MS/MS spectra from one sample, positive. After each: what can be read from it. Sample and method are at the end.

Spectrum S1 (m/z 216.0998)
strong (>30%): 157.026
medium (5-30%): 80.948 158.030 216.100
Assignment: Composition C11H15NNaO2+; not identified further. This ion alone may not settle the call. Confidence 0.98. Elutes at 1.8 min.
Annotated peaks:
- 157.026 C8H6NaO2+ (loss of C3H9N)
- 216.100 C11H15NNaO2+ precursor

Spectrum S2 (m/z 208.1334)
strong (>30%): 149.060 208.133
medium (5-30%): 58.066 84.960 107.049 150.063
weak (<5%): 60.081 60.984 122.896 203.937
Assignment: Composition C12H18NO2+; not identified further. Confidence 1.00. Elutes at 1.8 min.
Annotated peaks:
- 58.066 C3H8N+
- 107.049 C7H7O+
- 149.060 C9H9O2+ (loss of C3H9N)
- 208.133 C12H18NO2+ precursor

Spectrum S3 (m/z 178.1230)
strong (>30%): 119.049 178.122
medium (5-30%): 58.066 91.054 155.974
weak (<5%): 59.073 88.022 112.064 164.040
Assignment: Composition C11H16NO+; not identified further. Confidence 1.00. Elutes at 1.9 min.
Ranked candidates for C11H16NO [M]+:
- (3-formylphenyl)methyl-trimethylazanium, C[N+](C)(C)Cc1cccc(C=O)c1 0.18
- (2-formylphenyl)methyl-trimethylazanium, C[N+](C)(C)Cc1ccccc1C=O 0.18
- trimethyl(phenacyl)azanium, C[N+](C)(C)CC(=O)c1ccccc1 0.16
- (4-formylphenyl)methyl-trimethylazanium, C[N+](C)(C)Cc1ccc(C=O)cc1 0.04
- something else 0.44
Annotated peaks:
- 58.066 C3H8N+
- 91.054 C7H7+ (loss of C4H9NO)
- 119.049 C8H7O+ (loss of C3H9N)
- 178.122 C11H16NO+ precursor

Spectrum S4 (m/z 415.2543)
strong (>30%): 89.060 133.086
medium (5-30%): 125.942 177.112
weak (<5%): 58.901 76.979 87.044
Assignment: Nonaethylene glycol, OCCOCCOCCOCCOCCOCCOCCOCCOCCO; C18H38O10, [M+H]+. No standard was run. Class: Organooxygen compounds. Confidence 0.92. Elutes at 1.9 min.
Ranked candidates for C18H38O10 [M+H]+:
- Nonaethylene glycol, OCCOCCOCCOCCOCCOCCOCCOCCOCCO 0.92
- something else 0.08
Annotated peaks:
- 87.044 C4H7O2+
- 89.060 C4H9O2+
- 133.086 C6H13O3+
- 177.112 C8H17O4+

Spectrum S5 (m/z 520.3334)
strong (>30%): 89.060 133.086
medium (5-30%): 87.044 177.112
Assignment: Putatively undecaethylene glycol (C22H46O12, [M+NH4]+): OCCOCCOCCOCCOCCOCCOCCOCCOCCOCCOCCO. Elutes at 2.0 min.
Annotated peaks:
- 87.044 C4H7O2+
- 89.060 C4H9O2+
- 133.086 C6H13O3+
- 177.112 C8H17O4+

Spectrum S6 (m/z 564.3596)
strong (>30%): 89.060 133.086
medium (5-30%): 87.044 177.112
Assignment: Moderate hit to dodecaethylene glycol, OCCOCCOCCOCCOCCOCCOCCOCCOCCOCCOCCOCCO; C24H50O13 as [M+NH4]+. The formula is firmer than the structure. Class: Organic oxygen compounds > Organooxygen compounds. Elutes at 2.0 min.
Annotated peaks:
- 87.044 C4H7O2+
- 89.060 C4H9O2+
- 133.086 C6H13O3+
- 177.112 C8H17O4+

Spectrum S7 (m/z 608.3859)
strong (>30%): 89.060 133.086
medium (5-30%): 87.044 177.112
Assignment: HO-PEG13-OH, OCCOCCOCCOCCOCCOCCOCCOCCOCCOCCOCCOCCOCCO; C26H54O14, [M+NH4]+. No standard was run. Confidence 0.97. Elutes at 2.0 min.
Ranked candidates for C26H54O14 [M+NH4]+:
- HO-PEG13-OH, OCCOCCOCCOCCOCCOCCOCCOCCOCCOCCOCCOCCOCCO 0.97
- something else 0.03
Annotated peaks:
- 87.044 C4H7O2+
- 89.060 C4H9O2+
- 133.086 C6H13O3+
- 177.112 C8H17O4+

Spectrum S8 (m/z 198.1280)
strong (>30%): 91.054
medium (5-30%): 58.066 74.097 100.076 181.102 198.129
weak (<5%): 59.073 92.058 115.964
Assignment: Composition C14H16N+; not identified further. Class: Benzene and substituted derivatives. Confidence 1.00. Elutes at 2.0 min.
Annotated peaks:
- 58.066 C3H8N+
- 91.054 C7H7+
- 181.102 C14H13+ (loss of NH3)
- 198.129 C14H16N+ precursor

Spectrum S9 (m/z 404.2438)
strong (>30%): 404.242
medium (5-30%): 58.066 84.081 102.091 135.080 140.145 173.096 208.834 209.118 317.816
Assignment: C23H34NO5+; most likely C23H33NO5 as [M+H]+. No structure assigned. Class: Benzene and substituted derivatives. Confidence 0.97. Elutes at 2.1 min.
Ranked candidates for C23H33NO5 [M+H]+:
- CN(C)CC(O)COc1ccc(C(C)(C)c2ccc(OCC(O)CO)cc2)cc1 (in silico) 0.17
- CCNCC(O)COc1ccc(C(C)(C)c2ccc(OCC(O)CO)cc2)cc1 (in silico) 0.06
- something else 0.77
Annotated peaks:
- 58.066 C3H8N+
- 84.081 C5H10N+
- 102.091 C5H12NO+
- 135.080 C9H11O+
- 173.096 C12H13O+
- 209.118 C12H17O3+
- 404.242 C23H34NO5+ precursor

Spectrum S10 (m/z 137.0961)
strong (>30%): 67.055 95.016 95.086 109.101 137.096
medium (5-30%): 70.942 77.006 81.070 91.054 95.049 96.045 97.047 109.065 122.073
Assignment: Composition C9H13O+; not identified further. Confidence 1.00. Elutes at 2.1 min.
Ranked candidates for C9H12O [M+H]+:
- 4-Ethyl-2-methylphenol, CCc1ccc(O)c(C)c1 0.05
- 2-Ethyl-6-methylphenol, CCc1cccc(C)c1O 0.04
- Cc1ccc(C(C)O)cc1 0.04
- 2-Ethyl-4-methylphenol, CCc1cc(C)ccc1O 0.03
- something else 0.84
Annotated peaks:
- 67.055 C5H7+ (loss of C4H6O)
- 81.070 C6H9+ (loss of C3H4O)
- 91.054 C7H7+ (loss of C2H6O)
- 95.049 C6H7O+ (loss of C3H6)
- 95.086 C7H11+ (loss of C2H2O)
- 109.065 C7H9O+ (loss of C2H4)
- 109.101 C8H13+ (loss of CO)
- 137.096 C9H13O+ precursor

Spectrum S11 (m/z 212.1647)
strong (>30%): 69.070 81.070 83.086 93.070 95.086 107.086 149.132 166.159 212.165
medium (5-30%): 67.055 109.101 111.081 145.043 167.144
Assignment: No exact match. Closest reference: Dodecanedioic acid, O=C(O)CCCCCCCCCCC(=O)O ([M+H-H2O]+ 213.1485), shifted by -0.9840 (+HN -O). That gives C12H22NO2+. Treat the relationship as a lead only. Elutes at 2.2 min.
Annotated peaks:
- 67.055 C5H7+
- 69.070 C5H9+
- 81.070 C6H9+
- 83.086 C6H11+
- 93.070 C7H9+
- 95.086 C7H11+
- 107.086 C8H11+
- 109.101 C8H13+
- 111.081 C7H11O+
- 149.132 C11H17+ (loss of CH5NO2)
- 166.159 C11H20N+ (loss of CH2O2)
- 167.144 C11H19O+ (loss of CH3NO)
- 212.165 C12H22NO2+ precursor

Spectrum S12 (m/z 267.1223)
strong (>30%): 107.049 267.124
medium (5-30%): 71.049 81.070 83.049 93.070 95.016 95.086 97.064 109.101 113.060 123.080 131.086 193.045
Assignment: Composition C14H19O5+; not identified further. Confidence 0.99. Elutes at 2.2 min.
Annotated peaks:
- 71.049 C4H7O+
- 81.070 C6H9+
- 83.049 C5H7O+
- 93.070 C7H9+
- 95.086 C7H11+
- 97.064 C6H9O+
- 107.049 C7H7O+
- 109.101 C8H13+
- 113.060 C6H9O2+
- 123.080 C8H11O+
- 131.086 C10H11+
- 267.124 C14H19O5+ precursor

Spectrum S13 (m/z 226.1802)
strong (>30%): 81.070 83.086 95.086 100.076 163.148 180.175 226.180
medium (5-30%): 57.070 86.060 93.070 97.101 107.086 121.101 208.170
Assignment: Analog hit: FA 13:1;O2 | [M+H-H2O]+ | delta -0.9840 | +HN -O. Ion formula C13H24NO2+. The scaffold is a hypothesis. Elutes at 2.2 min.
Annotated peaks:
- 57.070 C4H9+
- 81.070 C6H9+
- 83.086 C6H11+
- 93.070 C7H9+
- 95.086 C7H11+
- 97.101 C7H13+
- 100.076 C5H10NO+
- 107.086 C8H11+
- 121.101 C9H13+
- 163.148 C12H19+ (loss of CH5NO2)
- 180.175 C12H22N+ (loss of CH2O2)
- 226.180 C13H24NO2+ precursor

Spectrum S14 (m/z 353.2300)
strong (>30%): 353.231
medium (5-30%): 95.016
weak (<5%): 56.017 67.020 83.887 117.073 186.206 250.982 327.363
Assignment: No annotation. Elutes at 2.2 min.

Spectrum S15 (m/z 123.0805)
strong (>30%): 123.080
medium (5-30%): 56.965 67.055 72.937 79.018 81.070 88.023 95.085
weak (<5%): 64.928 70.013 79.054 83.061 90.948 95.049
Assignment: C8H11O+; most likely C8H10O as [M+H]+. No structure assigned. Confidence 0.98. Elutes at 2.2 min.
Annotated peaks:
- 67.055 C5H7+ (loss of C3H4O)
- 79.018 C5H3O+ (loss of C3H8)
- 79.054 C6H7+ (loss of C2H4O)
- 81.070 C6H9+ (loss of C2H2O)
- 95.049 C6H7O+ (loss of C2H4)
- 95.085 C7H11+ (loss of CO)
- 123.080 C8H11O+ precursor

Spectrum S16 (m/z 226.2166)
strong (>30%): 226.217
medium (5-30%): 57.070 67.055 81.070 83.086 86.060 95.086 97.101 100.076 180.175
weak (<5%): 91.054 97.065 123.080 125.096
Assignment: Composition C14H28NO+; not identified further. Confidence 0.99. Elutes at 2.2 min.
Annotated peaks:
- 57.070 C4H9+
- 67.055 C5H7+
- 81.070 C6H9+
- 83.086 C6H11+
- 86.060 C4H8NO+
- 91.054 C7H7+
- 95.086 C7H11+
- 97.065 C6H9O+
- 97.101 C7H13+
- 100.076 C5H10NO+
- 123.080 C8H11O+
- 125.096 C8H13O+
- 180.175 C12H22N+ (loss of C2H6O)
- 226.217 C14H28NO+ precursor

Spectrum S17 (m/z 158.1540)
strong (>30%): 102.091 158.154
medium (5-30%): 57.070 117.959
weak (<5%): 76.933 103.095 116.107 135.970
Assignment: C9H20NO+; most likely C9H19NO as [M+H]+. No structure assigned. Confidence 0.97. Elutes at 2.3 min.
Annotated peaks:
- 57.070 C4H9+
- 102.091 C5H12NO+ (loss of C4H8)
- 158.154 C9H20NO+ precursor

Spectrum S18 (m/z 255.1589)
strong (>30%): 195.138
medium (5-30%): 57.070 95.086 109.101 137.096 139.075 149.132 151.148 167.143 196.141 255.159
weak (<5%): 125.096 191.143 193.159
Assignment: Composition C14H23O4+; not identified further. Confidence 0.99. Elutes at 2.3 min.
Annotated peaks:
- 57.070 C4H9+
- 95.086 C7H11+
- 109.101 C8H13+
- 125.096 C8H13O+
- 137.096 C9H13O+
- 139.075 C8H11O2+
- 149.132 C11H17+
- 151.148 C11H19+
- 167.143 C11H19O+ (loss of C3H4O3)
- 191.143 C13H19O+ (loss of CH2O2 + H2O)
- 193.159 C13H21O+ (loss of CH2O3)
- 195.138 C12H19O2+ (loss of C2H4O2)
- 255.159 C14H23O4+ precursor

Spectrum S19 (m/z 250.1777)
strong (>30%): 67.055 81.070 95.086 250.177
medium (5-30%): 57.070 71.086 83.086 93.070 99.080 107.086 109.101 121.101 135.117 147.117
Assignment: C13H25NNaO2+; most likely C13H25NO2 as [M+Na]+. No structure assigned. This ion alone may not settle the call. Confidence 0.80. Elutes at 2.3 min.
Annotated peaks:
- 57.070 C4H9+
- 67.055 C5H7+
- 71.086 C5H11+
- 81.070 C6H9+
- 83.086 C6H11+
- 93.070 C7H9+
- 95.086 C7H11+
- 99.080 C6H11O+
- 107.086 C8H11+
- 109.101 C8H13+
- 121.101 C9H13+
- 135.117 C10H15+
- 147.117 C11H15+
- 250.177 C13H25NNaO2+ precursor

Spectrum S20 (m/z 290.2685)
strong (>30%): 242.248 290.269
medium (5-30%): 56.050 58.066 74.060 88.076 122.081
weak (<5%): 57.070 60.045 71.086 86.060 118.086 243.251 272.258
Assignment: Composition C16H36NO3+; not identified further. Class: Organonitrogen compounds. Confidence 0.99. Elutes at 2.3 min.
Annotated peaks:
- 56.050 C3H6N+
- 57.070 C4H9+
- 58.066 C3H8N+
- 71.086 C5H11+
- 74.060 C3H8NO+
- 86.060 C4H8NO+
- 88.076 C4H10NO+
- 118.086 C5H12NO2+
- 122.081 C4H12NO3+
- 242.248 C15H32NO+ (loss of CH4O2)
- 272.258 C16H34NO2+ (loss of H2O)
- 290.269 C16H36NO3+ precursor

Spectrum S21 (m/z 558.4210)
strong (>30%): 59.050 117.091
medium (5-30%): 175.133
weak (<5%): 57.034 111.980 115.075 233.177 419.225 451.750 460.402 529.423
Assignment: PPG (9), CC(O)COC(C)COC(C)COC(C)COC(C)COC(C)COC(C)COC(C)COC(C)CO; C27H56O10, [M+NH4]+. No standard was run. Class: Organooxygen compounds. Confidence 0.97. Elutes at 2.3 min.
Ranked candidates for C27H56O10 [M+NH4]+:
- PPG (9), CC(O)COC(C)COC(C)COC(C)COC(C)COC(C)COC(C)COC(C)COC(C)CO 0.97
- something else 0.03
Annotated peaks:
- 59.050 C3H7O+
- 117.091 C6H13O2+
- 175.133 C9H19O3+

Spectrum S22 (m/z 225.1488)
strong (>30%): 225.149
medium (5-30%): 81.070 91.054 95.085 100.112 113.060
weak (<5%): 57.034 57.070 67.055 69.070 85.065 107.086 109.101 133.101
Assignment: Composition C13H21O3+; not identified further. Confidence 1.00. Elutes at 2.3 min.
Ranked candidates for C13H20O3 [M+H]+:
- Methyl jasmonate, CCC=CCC1C(=O)CCC1CC(=O)OC 0.46
- something else 0.54
Annotated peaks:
- 57.034 C3H5O+
- 57.070 C4H9+
- 67.055 C5H7+
- 69.070 C5H9+
- 81.070 C6H9+
- 85.065 C5H9O+
- 91.054 C7H7+
- 95.085 C7H11+
- 107.086 C8H11+
- 109.101 C8H13+
- 113.060 C6H9O2+
- 133.101 C10H13+ (loss of C3H8O3)
- 225.149 C13H21O3+ precursor

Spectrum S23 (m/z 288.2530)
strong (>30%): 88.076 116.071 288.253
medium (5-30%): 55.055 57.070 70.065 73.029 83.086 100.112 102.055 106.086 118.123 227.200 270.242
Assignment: C16H34NO3+; most likely C16H33NO3 as [M+H]+. No structure assigned. Confidence 0.75. Elutes at 2.4 min.
Annotated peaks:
- 55.055 C4H7+
- 57.070 C4H9+
- 70.065 C4H8N+
- 73.029 C3H5O2+
- 83.086 C6H11+
- 88.076 C4H10NO+
- 100.112 C6H14N+
- 102.055 C4H8NO2+
- 106.086 C4H12NO2+
- 116.071 C5H10NO2+
- 118.123 C6H16NO+
- 227.200 C14H27O2+ (loss of C2H7NO)
- 270.242 C16H32NO2+ (loss of H2O)
- 288.253 C16H34NO3+ precursor

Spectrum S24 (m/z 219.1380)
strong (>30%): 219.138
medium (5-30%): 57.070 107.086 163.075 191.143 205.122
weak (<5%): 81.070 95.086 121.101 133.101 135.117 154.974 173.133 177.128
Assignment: Composition C14H19O2+; not identified further. Confidence 0.99. Elutes at 2.4 min.
Annotated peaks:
- 57.070 C4H9+
- 81.070 C6H9+
- 95.086 C7H11+
- 107.086 C8H11+
- 121.101 C9H13+ (loss of C5H6O2)
- 133.101 C10H13+ (loss of C4H6O2)
- 135.117 C10H15+ (loss of C4H4O2)
- 163.075 C10H11O2+ (loss of C4H8)
- 173.133 C13H17+ (loss of CH2O2)
- 177.128 C12H17O+ (loss of C2H2O)
- 191.143 C13H19O+ (loss of CO)
- 205.122 C13H17O2+ (loss of CH2)
- 219.138 C14H19O2+ precursor

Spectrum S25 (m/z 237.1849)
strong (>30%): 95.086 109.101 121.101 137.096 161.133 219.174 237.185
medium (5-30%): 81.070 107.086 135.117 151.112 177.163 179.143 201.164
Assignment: Composition C15H25O2+; not identified further. Class: Prenol lipids. Confidence 1.00. Elutes at 2.4 min.
Annotated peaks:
- 81.070 C6H9+
- 95.086 C7H11+
- 107.086 C8H11+
- 109.101 C8H13+
- 121.101 C9H13+
- 135.117 C10H15+
- 137.096 C9H13O+
- 151.112 C10H15O+ (loss of C5H10O)
- 161.133 C12H17+ (loss of C3H8O2)
- 177.163 C13H21+ (loss of C2H4O2)
- 179.143 C12H19O+ (loss of C3H6O)
- 201.164 C15H21+ (loss of 2 H2O)
- 219.174 C15H23O+ (loss of H2O)
- 237.185 C15H25O2+ precursor

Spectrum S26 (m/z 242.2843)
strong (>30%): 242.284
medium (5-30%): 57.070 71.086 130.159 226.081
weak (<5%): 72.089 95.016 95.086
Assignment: Composition C16H36N+; not identified further. Class: Organonitrogen compounds. Confidence 1.00. Elutes at 2.4 min.
Annotated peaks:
- 57.070 C4H9+
- 71.086 C5H11+
- 130.159 C8H20N+
- 242.284 C16H36N+ precursor

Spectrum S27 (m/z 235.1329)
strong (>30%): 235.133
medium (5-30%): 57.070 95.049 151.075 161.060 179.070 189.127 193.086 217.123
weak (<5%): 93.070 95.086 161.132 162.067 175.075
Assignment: Composition C14H19O3+; not identified further. Confidence 1.00. Elutes at 2.4 min.
Annotated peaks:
- 57.070 C4H9+
- 93.070 C7H9+
- 95.049 C6H7O+
- 95.086 C7H11+
- 151.075 C9H11O2+ (loss of C5H8O)
- 161.060 C10H9O2+ (loss of C4H10O)
- 161.132 C12H17+ (loss of C2H2O3)
- 162.067 C10H10O2+•
- 175.075 C11H11O2+ (loss of C3H8O)
- 179.070 C10H11O3+ (loss of C4H8)
- 189.127 C13H17O+ (loss of CH2O2)
- 193.086 C11H13O3+ (loss of C3H6)
- 217.123 C14H17O2+ (loss of H2O)
- 235.133 C14H19O3+ precursor

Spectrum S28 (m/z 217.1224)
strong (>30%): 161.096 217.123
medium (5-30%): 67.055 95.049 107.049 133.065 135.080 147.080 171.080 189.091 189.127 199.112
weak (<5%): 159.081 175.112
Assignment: Composition C14H17O2+; not identified further. Confidence 0.99. Elutes at 2.4 min.
Annotated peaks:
- 67.055 C5H7+
- 95.049 C6H7O+
- 107.049 C7H7O+
- 133.065 C9H9O+ (loss of C5H8O)
- 135.080 C9H11O+ (loss of C5H6O)
- 147.080 C10H11O+ (loss of C4H6O)
- 159.081 C11H11O+ (loss of C3H6O)
- 161.096 C11H13O+ (loss of C3H4O)
- 171.080 C12H11O+ (loss of C2H6O)
- 175.112 C12H15O+ (loss of C2H2O)
- 189.091 C12H13O2+ (loss of C2H4)
- 189.127 C13H17O+ (loss of CO)
- 199.112 C14H15O+ (loss of H2O)
- 217.123 C14H17O2+ precursor

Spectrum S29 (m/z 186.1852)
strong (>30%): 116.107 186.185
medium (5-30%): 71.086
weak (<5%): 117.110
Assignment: Composition C11H24NO+; not identified further. Confidence 1.00. Elutes at 2.4 min.
Annotated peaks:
- 71.086 C5H11+
- 116.107 C6H14NO+ (loss of C5H10)
- 186.185 C11H24NO+ precursor

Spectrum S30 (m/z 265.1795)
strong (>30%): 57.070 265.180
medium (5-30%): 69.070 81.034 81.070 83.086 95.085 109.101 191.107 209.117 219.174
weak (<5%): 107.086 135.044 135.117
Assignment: Composition C16H25O3+; not identified further. Confidence 1.00. Elutes at 2.5 min.
Annotated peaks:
- 57.070 C4H9+
- 69.070 C5H9+
- 81.034 C5H5O+
- 81.070 C6H9+
- 83.086 C6H11+
- 95.085 C7H11+
- 107.086 C8H11+
- 109.101 C8H13+
- 135.044 C8H7O2+
- 135.117 C10H15+
- 191.107 C12H15O2+ (loss of C4H10O)
- 209.117 C12H17O3+ (loss of C4H8)
- 219.174 C15H23O+ (loss of CH2O2)
- 265.180 C16H25O3+ precursor

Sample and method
MS platform: Q Exactive
Method: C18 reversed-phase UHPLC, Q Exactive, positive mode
Run type: blank
Dataset: SEED - Rat Cecum
